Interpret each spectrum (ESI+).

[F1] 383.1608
202.0865 999 C12H12NO2+ loss of C9H11NO3
159.0916 624 C10H11N2+
160.0758 332 C10H10NO+
219.1127 328 C12H15N2O2+ loss of C9H8O3
323.1390 270 C19H19N2O3+ loss of C2H4O2
123.0444 246 C7H7O2+
260.1282 194 C15H18NO3+ loss of C6H5NO2
203.0898 164
200.1076 152 C13H14NO+ loss of C8H9NO4
187.0872 118 C11H11N2O+ loss of C10H12O4
170.0603 109 C11H8NO+
178.0586 109
160.0951 107
258.1123 79 C15H16NO3+ loss of C6H7NO2
177.0552 77 C10H9O3+
132.0808 75 C9H10N+
137.0600 73 C8H9O2+
326.1245 68
130.0658 67 C9H8N+
275.0913 65 C15H15O5+ loss of C6H8N2
218.1174 63 C13H16NO2+ loss of C8H7NO3
86.0965 62 C5H12N+
244.0397 58
124.0760 53 C7H10NO+
161.0791 50
124.0476 45
165.0548 45 C9H9O3+
261.1313 43
Identity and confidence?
Ion C21H23N2O5+, likely [M+H]+ of C21H22N2O5; structure open. Class: Carboxylic acids and derivatives. tR 3.7 min.
Possible structures for C21H22N2O5 [M+H]+ (probability): COC(=O)C(Cc1c[nH]c2ccccc12)NC(=O)CCc1ccc(O)c(O)c1 0.45 | something else 0.55

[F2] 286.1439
98.0600 999 C5H8NO+ loss of C12H12O2
215.0705 648 C13H11O3+ loss of C4H9N
169.0648 385 C12H9O+ loss of C5H11NO2
286.1437 302 precursor
72.0810 277 C4H10N+
149.0596 245 C9H9O2+ loss of C8H11NO
187.0757 184 C12H11O2+ loss of C5H9NO
165.1149 169 C10H15NO+•
123.0442 167 C7H7O2+ loss of C10H13NO
197.0603 160 C13H9O2+ loss of C4H11NO
141.0703 148 C11H9+ loss of C6H11NO3
81.0336 137 C5H5O+
55.0547 118 C4H7+
150.0915 117 C9H12NO+ loss of C8H8O2
173.0598 116 C11H9O2+ loss of C6H11NO
157.0858 107 C8H13O3+ loss of C9H7N
97.0648 102 C6H9O+ loss of C11H11NO2
95.0855 90 C7H11+ loss of C10H9NO3
70.0654 90 C4H8N+
216.0732 87
121.1010 85 C9H13+ loss of C8H7NO3
113.0598 82 C6H9O2+ loss of C11H11NO
149.1325 78 C11H17+ loss of C6H3NO3
123.0807 72 C8H11O+ loss of C9H9NO2
81.0698 69 C6H9+
131.0492 68 C9H7O+ loss of C8H13NO2
233.1535 65
105.0340 59 C7H5O+ loss of C10H15NO2
Annotation?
Ion C17H20NO3+, likely [M+H]+ of C17H19NO3; structure open. tR 3.7 min.
Possible structures for C17H19NO3 [M+H]+ (probability): O=C(C=CC=CC=Cc1ccc(O)c(O)c1)N1CCCC1 (in silico) 0.17 | something else 0.83

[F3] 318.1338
201.0549 999 C12H9O3+ loss of C5H11NO2
301.1545 173
202.0583 147
229.1335 85
289.1547 60
143.0493 55 C10H7O+ loss of C7H13NO4
171.0440 40 C11H7O2+ loss of C6H13NO3
271.1440 36
257.1287 36
115.0544 35
299.1392 35
173.0597 33
Identity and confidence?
Composition C17H20NO5+; not identified further. tR 3.8 min.

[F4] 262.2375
262.2375 999 precursor
214.2163 309 C13H28NO+ loss of CH4O2
90.9766 229
85.0648 162 C5H9O+ loss of C9H23NO2
101.0597 107 C5H9O2+ loss of C9H23NO
67.0546 101 C5H7+ loss of C9H25NO3
169.0857 98
57.0703 80 C4H9+
107.0855 74 C8H11+ loss of C6H21NO3
83.0856 72 C6H11+ loss of C8H21NO3
179.9044 69
140.9219 67
111.0850 66
236.9320 62
151.9864 62
69.0249 46
56.0499 45 C3H6N+
Best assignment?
Composition C14H32NO3+; not identified further. tR 3.8 min.
Possible structures for C14H28O3 [M+NH4]+ (probability): hydroxytetradecanoate, CCCCCCCCCCCC(O)CC(=O)O 0.13 | something else 0.87

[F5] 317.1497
201.0550 999 C12H9O3+ loss of C5H12N2O
229.1335 383 C14H17N2O+ loss of C3H4O3
289.1545 298 C16H21N2O3+ loss of CO
299.1389 256 C17H19N2O3+ loss of H2O
301.1544 222
257.1283 196 C15H17N2O2+ loss of C2H4O2
271.1440 195 C16H19N2O2+ loss of CH2O2
317.1499 120 precursor
74.0966 68 C4H12N+
290.1580 65
202.0585 62
255.1494 60 C16H19N2O+ loss of CH2O3
300.1425 58
265.1797 51
258.1316 50
143.0494 42 C10H7O+ loss of C7H14N2O3
230.1368 41
272.1475 40
171.0440 37
99.0441 34
107.0856 30
Identity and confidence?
Ion C17H21N2O4+, likely [M+H]+ of C17H20N2O4; structure open. tR 3.8 min.

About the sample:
Organism: Homo sapiens
MS platform: Q Exactive
Preparation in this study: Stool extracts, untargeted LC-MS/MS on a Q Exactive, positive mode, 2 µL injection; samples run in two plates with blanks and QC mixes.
Clinical group: schizophrenia
Material: stool
Method: positive mode, Q Exactive
Dataset: Schizophrenia and aging study
